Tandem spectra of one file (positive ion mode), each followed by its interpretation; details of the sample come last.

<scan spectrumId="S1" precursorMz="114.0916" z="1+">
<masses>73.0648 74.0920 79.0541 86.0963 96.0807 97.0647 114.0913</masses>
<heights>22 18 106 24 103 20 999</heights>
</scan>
The ion is C6H12NO+. Observed at 0.5 min.
Annotated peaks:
- m/z 114.0913 precursor
- m/z 97.0647 C6H9O+ (NH3 lost)
- m/z 96.0807 C6H10N+ (H2O lost)
- m/z 86.0963 C5H12N+ (CO lost)
- m/z 79.0541 C6H7+ (H2O + NH3 lost)
- m/z 73.0648 C4H9O+ (C2H3N lost)

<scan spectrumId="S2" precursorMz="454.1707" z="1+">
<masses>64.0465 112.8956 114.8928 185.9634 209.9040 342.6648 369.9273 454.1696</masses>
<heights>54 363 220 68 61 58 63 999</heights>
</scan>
Unknown. Observed at 0.6 min.

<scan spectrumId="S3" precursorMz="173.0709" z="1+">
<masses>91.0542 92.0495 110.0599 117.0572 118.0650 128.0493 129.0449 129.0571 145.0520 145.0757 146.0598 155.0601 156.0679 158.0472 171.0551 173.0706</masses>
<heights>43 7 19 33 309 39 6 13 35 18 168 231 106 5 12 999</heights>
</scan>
Ion C10H9N2O+, likely [M+H]+ of C10H8N2O; structure open. Observed at 0.6 min.
Annotated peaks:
- m/z 173.0706 precursor
- m/z 156.0679 C10H8N2+•
- m/z 155.0601 C10H7N2+ (H2O lost)
- m/z 146.0598 C9H8NO+ (HCN lost)
- m/z 145.0757 C9H9N2+ (CO lost)
- m/z 145.0520 C9H7NO+•
- m/z 128.0493 C9H6N+ (CH3NO lost)
- m/z 118.0650 C8H8N+ (C2HNO lost)
- m/z 117.0572 C8H7N+•
- m/z 91.0542 C7H7+ (C3H2N2O lost)

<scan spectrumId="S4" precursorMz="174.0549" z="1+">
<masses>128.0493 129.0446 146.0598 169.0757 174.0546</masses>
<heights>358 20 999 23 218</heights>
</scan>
Ion C10H8NO2+, likely [M+H]+ of C10H7NO2; structure open. Observed at 0.7 min.
Annotated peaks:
- m/z 174.0546 precursor
- m/z 146.0598 C9H8NO+ (CO lost)
- m/z 128.0493 C9H6N+ (CH2O2 lost)
Possible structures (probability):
- 2-quinolinecarboxylic acid, O=C(O)c1ccc2ccccc2n1 as [M+H]+ (30%)
- Quinoline-3-carboxylic acid, O=C(O)c1cnc2ccccc2c1 as [M+H]+ (9%)
- (2-oxo-2,3-dihydro-1H-indol-3-yl)acetic acid, O=C(O)CC1C(O)=Nc2ccccc21 as [M+H-H2O]+ (4%)
- something else (57%)

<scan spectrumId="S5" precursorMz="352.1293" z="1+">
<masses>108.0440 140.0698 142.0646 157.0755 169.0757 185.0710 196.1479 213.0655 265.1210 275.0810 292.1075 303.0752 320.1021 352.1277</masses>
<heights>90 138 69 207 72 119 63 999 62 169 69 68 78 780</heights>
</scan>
Ion C19H18N3O4+, likely [M+H]+ of C19H17N3O4; structure open. Observed at 0.7 min.
Annotated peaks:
- m/z 352.1277 precursor
- m/z 320.1021 C18H14N3O3+ (CH4O lost)
- m/z 292.1075 C17H14N3O2+ (C2H4O2 lost)
- m/z 275.0810 C17H11N2O2+ (C2H7NO2 lost)
- m/z 213.0655 C12H9N2O2+ (C7H9NO2 lost)
- m/z 185.0710 C11H9N2O+ (C8H9NO3 lost)
- m/z 169.0757 C11H9N2+ (C8H9NO4 lost)
- m/z 157.0755 C10H9N2+ (C9H9NO4 lost)
- m/z 142.0646 C10H8N+
- m/z 140.0698 C7H10NO2+
- m/z 108.0440 C6H6NO+

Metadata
Mass spectrometer: Thermo Fusion
Method: positive ion mode
Material: metabolite standards
Run type: standard
Project: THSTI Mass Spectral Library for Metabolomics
Keywords: metabolomics, standards
